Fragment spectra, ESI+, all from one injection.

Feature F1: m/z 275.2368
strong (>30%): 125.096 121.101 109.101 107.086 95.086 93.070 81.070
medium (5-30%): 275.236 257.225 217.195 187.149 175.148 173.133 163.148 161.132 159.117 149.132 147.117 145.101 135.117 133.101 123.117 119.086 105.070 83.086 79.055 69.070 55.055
The ion is C19H31O+. Estimated probability 1.00. tR 9.1 min.
Peaks:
m/z 275.236 precursor
m/z 217.195 C16H25+ (loss of C3H6O)
m/z 187.149 C14H19+ (loss of C5H12O)
m/z 175.148 C13H19+ (loss of C6H12O)
m/z 173.133 C13H17+ (loss of C6H14O)
m/z 163.148 C12H19+ (loss of C7H12O)
m/z 161.132 C12H17+ (loss of C7H14O)
m/z 159.117 C12H15+ (loss of C7H16O)
m/z 149.132 C11H17+ (loss of C8H14O)
m/z 147.117 C11H15+ (loss of C8H16O)
m/z 145.101 C11H13+ (loss of C8H18O)
m/z 135.117 C10H15+ (loss of C9H16O)
m/z 125.096 C8H13O+ (loss of C11H18)
m/z 123.117 C9H15+ (loss of C10H16O)
m/z 119.086 C9H11+ (loss of C10H20O)
m/z 109.101 C8H13+ (loss of C11H18O)
m/z 107.086 C8H11+ (loss of C11H20O)
m/z 105.070 C8H9+ (loss of C11H22O)
m/z 95.086 C7H11+ (loss of C12H20O)
m/z 93.070 C7H9+ (loss of C12H22O)
m/z 83.086 C6H11+ (loss of C13H20O)
m/z 81.070 C6H9+ (loss of C13H22O)
m/z 79.055 C6H7+ (loss of C13H24O)
m/z 69.070 C5H9+
m/z 55.055 C4H7+

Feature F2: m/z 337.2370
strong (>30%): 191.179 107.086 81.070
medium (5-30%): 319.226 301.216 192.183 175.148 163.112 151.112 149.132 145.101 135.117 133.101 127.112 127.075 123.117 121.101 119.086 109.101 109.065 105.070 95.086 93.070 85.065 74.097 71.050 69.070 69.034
The ion is C20H33O4+. Estimated probability 1.00. tR 9.1 min.
Peaks:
m/z 319.226 C20H31O3+ (loss of H2O)
m/z 301.216 C20H29O2+ (loss of 2 H2O)
m/z 191.179 C14H23+ (loss of C6H10O4)
m/z 175.148 C13H19+ (loss of C7H14O4)
m/z 163.112 C11H15O+ (loss of C9H18O3)
m/z 151.112 C10H15O+ (loss of C10H18O3)
m/z 149.132 C11H17+ (loss of C9H16O4)
m/z 145.101 C11H13+ (loss of C9H20O4)
m/z 135.117 C10H15+
m/z 127.112 C8H15O+
m/z 127.075 C7H11O2+
m/z 123.117 C9H15+
m/z 119.086 C9H11+
m/z 109.101 C8H13+
m/z 109.065 C7H9O+
m/z 107.086 C8H11+
m/z 105.070 C8H9+
m/z 95.086 C7H11+
m/z 93.070 C7H9+
m/z 85.065 C5H9O+
m/z 81.070 C6H9+
m/z 71.050 C4H7O+
m/z 69.070 C5H9+
m/z 69.034 C4H5O+

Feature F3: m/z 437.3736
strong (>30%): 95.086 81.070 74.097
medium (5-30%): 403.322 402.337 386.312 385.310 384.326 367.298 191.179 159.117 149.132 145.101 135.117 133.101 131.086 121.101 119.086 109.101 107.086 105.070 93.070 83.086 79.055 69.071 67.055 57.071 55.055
The ion is C26H49N2O3+. Another ion of the same compound would help confirm this. Estimated probability 0.93. tR 9.1 min.
Peaks:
m/z 402.337 C26H44NO2+ (loss of H2O + NH3)
m/z 384.326 C26H42NO+ (loss of 2 H2O + NH3)
m/z 191.179 C14H23+
m/z 159.117 C12H15+
m/z 149.132 C11H17+
m/z 145.101 C11H13+
m/z 135.117 C10H15+
m/z 131.086 C10H11+
m/z 119.086 C9H11+
m/z 109.101 C8H13+
m/z 107.086 C8H11+
m/z 105.070 C8H9+
m/z 95.086 C7H11+
m/z 93.070 C7H9+
m/z 83.086 C6H11+
m/z 81.070 C6H9+
m/z 79.055 C6H7+
m/z 74.097 C4H12N+
m/z 69.071 C5H9+
m/z 67.055 C5H7+
m/z 57.071 C4H9+
m/z 55.055 C4H7+

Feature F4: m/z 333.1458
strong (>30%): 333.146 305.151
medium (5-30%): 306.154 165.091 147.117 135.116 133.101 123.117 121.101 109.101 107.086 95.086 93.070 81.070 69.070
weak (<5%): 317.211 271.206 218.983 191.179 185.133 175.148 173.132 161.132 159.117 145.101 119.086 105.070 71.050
The ion is C20H22NaO3+. Another ion of the same compound would help confirm this. Estimated probability 0.95. tR 9.1 min.
Peaks:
m/z 333.146 precursor
m/z 305.151 C19H22NaO2+ (loss of CO)
m/z 185.133 C14H17+ (loss of C6H5NaO3)
m/z 175.148 C13H19+ (loss of C7H3NaO3)
m/z 173.132 C13H17+ (loss of C7H5NaO3)
m/z 165.091 C10H13O2+ (loss of C10H9NaO)
m/z 161.132 C12H17+ (loss of C8H5NaO3)
m/z 159.117 C12H15+ (loss of C8H7NaO3)
m/z 147.117 C11H15+ (loss of C9H7NaO3)
m/z 145.101 C11H13+ (loss of C9H9NaO3)
m/z 135.116 C10H15+ (loss of C10H7NaO3)
m/z 123.117 C9H15+
m/z 119.086 C9H11+
m/z 109.101 C8H13+
m/z 107.086 C8H11+
m/z 105.070 C8H9+
m/z 95.086 C7H11+
m/z 93.070 C7H9+
m/z 81.070 C6H9+
m/z 71.050 C4H7O+
m/z 69.070 C5H9+

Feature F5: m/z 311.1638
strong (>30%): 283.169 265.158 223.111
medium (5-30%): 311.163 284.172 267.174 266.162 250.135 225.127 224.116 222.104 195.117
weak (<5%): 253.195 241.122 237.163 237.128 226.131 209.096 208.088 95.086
The ion is C20H23O3+. Estimated probability 0.97. tR 9.2 min.
Peaks:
m/z 311.163 precursor
m/z 283.169 C19H23O2+ (loss of CO)
m/z 267.174 C19H23O+ (loss of CO2)
m/z 265.158 C19H21O+ (loss of CH2O2)
m/z 225.127 C16H17O+ (loss of C4H6O2)
m/z 223.111 C16H15O+ (loss of C4H8O2)
m/z 222.104 C16H14O+•
m/z 209.096 C15H13O+ (loss of C5H10O2)
m/z 195.117 C15H15+ (loss of C5H8O3)

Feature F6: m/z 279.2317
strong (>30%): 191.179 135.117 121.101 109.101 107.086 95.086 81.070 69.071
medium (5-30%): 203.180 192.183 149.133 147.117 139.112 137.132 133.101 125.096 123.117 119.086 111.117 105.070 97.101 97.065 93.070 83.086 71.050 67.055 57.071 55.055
The ion is C18H31O2+. Estimated probability 1.00. tR 9.2 min.
Peaks:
m/z 203.180 C15H23+ (loss of C3H8O2)
m/z 191.179 C14H23+ (loss of C4H8O2)
m/z 149.133 C11H17+ (loss of C7H14O2)
m/z 147.117 C11H15+ (loss of C7H16O2)
m/z 139.112 C9H15O+ (loss of C9H16O)
m/z 137.132 C10H17+ (loss of C8H14O2)
m/z 135.117 C10H15+ (loss of C8H16O2)
m/z 125.096 C8H13O+ (loss of C10H18O)
m/z 123.117 C9H15+ (loss of C9H16O2)
m/z 119.086 C9H11+ (loss of C9H20O2)
m/z 111.117 C8H15+ (loss of C10H16O2)
m/z 109.101 C8H13+ (loss of C10H18O2)
m/z 107.086 C8H11+ (loss of C10H20O2)
m/z 105.070 C8H9+ (loss of C10H22O2)
m/z 97.101 C7H13+ (loss of C11H18O2)
m/z 97.065 C6H9O+ (loss of C12H22O)
m/z 95.086 C7H11+ (loss of C11H20O2)
m/z 93.070 C7H9+ (loss of C11H22O2)
m/z 83.086 C6H11+ (loss of C12H20O2)
m/z 81.070 C6H9+ (loss of C12H22O2)
m/z 71.050 C4H7O+
m/z 69.071 C5H9+
m/z 67.055 C5H7+
m/z 57.071 C4H9+
m/z 55.055 C4H7+

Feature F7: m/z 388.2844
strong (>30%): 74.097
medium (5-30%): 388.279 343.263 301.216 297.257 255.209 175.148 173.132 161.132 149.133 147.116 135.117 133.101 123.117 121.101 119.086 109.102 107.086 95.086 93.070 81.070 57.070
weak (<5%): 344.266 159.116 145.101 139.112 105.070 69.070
The ion is C24H38NO3+. Estimated probability 1.00. tR 9.2 min.
Peaks:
m/z 343.263 C23H35O2+ (loss of CH3NO)
m/z 301.216 C20H29O2+ (loss of C4H9NO)
m/z 175.148 C13H19+
m/z 173.132 C13H17+
m/z 161.132 C12H17+
m/z 159.116 C12H15+
m/z 149.133 C11H17+
m/z 147.116 C11H15+
m/z 145.101 C11H13+
m/z 139.112 C9H15O+
m/z 135.117 C10H15+
m/z 123.117 C9H15+
m/z 119.086 C9H11+
m/z 109.102 C8H13+
m/z 107.086 C8H11+
m/z 105.070 C8H9+
m/z 95.086 C7H11+
m/z 93.070 C7H9+
m/z 81.070 C6H9+
m/z 74.097 C4H12N+
m/z 57.070 C4H9+

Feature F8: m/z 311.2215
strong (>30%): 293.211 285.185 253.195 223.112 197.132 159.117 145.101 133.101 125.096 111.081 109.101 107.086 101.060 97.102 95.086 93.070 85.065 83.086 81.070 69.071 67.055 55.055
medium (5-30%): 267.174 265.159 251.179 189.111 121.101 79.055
The ion is C18H31O4+. Estimated probability 0.99. tR 9.2 min.
Peaks:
m/z 293.211 C18H29O3+ (loss of H2O)
m/z 197.132 C15H17+ (loss of C3H14O4)
m/z 159.117 C12H15+ (loss of C6H16O4)
m/z 145.101 C11H13+ (loss of C7H18O4)
m/z 125.096 C8H13O+ (loss of C10H18O3)
m/z 111.081 C7H11O+
m/z 109.101 C8H13+
m/z 107.086 C8H11+
m/z 101.060 C5H9O2+
m/z 97.102 C7H13+
m/z 95.086 C7H11+
m/z 93.070 C7H9+
m/z 85.065 C5H9O+
m/z 83.086 C6H11+
m/z 81.070 C6H9+
m/z 79.055 C6H7+
m/z 69.071 C5H9+
m/z 67.055 C5H7+
m/z 55.055 C4H7+

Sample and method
Source given for the study: environmental samples
Instrument: Q Exactive HF
Preparation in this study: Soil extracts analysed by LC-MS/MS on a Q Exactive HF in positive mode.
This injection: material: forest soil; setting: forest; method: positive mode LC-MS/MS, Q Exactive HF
Title: Tuebingen Forest Soil Meta-Metabolome
